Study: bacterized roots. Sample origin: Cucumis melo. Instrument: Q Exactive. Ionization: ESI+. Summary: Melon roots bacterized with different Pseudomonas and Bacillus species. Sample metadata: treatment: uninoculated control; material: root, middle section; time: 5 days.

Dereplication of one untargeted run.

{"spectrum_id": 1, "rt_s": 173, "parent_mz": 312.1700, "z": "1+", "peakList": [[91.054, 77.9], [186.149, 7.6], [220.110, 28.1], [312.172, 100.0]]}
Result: No confident match or formula.

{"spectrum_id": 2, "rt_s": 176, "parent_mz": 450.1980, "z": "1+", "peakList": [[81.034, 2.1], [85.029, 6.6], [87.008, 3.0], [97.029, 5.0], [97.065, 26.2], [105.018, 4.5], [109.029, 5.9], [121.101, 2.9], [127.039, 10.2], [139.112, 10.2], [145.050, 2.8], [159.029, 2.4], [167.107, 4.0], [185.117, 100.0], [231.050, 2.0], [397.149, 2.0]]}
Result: Ion C19H32NO11+, likely [M+NH4]+ of C19H28O11; structure open.
Peak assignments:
185.117: C10H17O3+
167.107: C10H15O2+
139.112: C9H15O+
127.039: C6H7O3+
109.029: C6H5O2+
105.018: C3H5O4+
97.065: C6H9O+
97.029: C5H5O2+
85.029: C4H5O2+

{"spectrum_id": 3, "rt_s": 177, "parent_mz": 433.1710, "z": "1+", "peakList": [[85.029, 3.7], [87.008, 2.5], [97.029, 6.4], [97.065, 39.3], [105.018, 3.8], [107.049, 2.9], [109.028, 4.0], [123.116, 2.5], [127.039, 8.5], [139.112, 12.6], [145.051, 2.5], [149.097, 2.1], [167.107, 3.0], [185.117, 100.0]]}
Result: Ion C19H29O11+, likely [M+H]+ of C19H28O11; structure open.
Peak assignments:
185.117: C10H17O3+
139.112: C9H15O+
127.039: C6H7O3+
97.065: C6H9O+
97.029: C5H5O2+

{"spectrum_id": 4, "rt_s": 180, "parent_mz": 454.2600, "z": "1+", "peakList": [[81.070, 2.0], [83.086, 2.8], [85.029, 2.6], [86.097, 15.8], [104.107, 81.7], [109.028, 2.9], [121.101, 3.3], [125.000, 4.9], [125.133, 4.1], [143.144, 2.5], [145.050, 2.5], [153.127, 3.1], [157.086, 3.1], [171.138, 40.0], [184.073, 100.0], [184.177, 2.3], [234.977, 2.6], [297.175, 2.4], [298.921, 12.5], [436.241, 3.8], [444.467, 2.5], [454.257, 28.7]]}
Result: Ion C20H41NO8P+, likely [M+H]+ of C20H40NO8P; structure open. Class: Glycerophospholipids.
Peak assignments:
454.257: precursor
184.073: C5H15NO4P+
171.138: C10H19O2+
125.133: C9H17+
125.000: C2H6O4P+
104.107: C5H14NO+
86.097: C5H12N+

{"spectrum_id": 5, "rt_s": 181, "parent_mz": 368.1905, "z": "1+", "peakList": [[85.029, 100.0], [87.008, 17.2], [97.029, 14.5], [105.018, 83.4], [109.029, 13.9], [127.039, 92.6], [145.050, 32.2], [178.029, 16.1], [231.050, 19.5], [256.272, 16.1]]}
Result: Ion C15H30NO9+, likely [M+NH4]+ of C15H26O9; structure open.
Peak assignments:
145.050: C6H9O4+
127.039: C6H7O3+
109.029: C6H5O2+
105.018: C3H5O4+
97.029: C5H5O2+
87.008: C3H3O3+
85.029: C4H5O2+
Chance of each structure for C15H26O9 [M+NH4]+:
0.18 CCCCCCOC1OC(COC(=O)CC(=O)O)C(O)C(O)C1O (in silico)
0.82 none of these
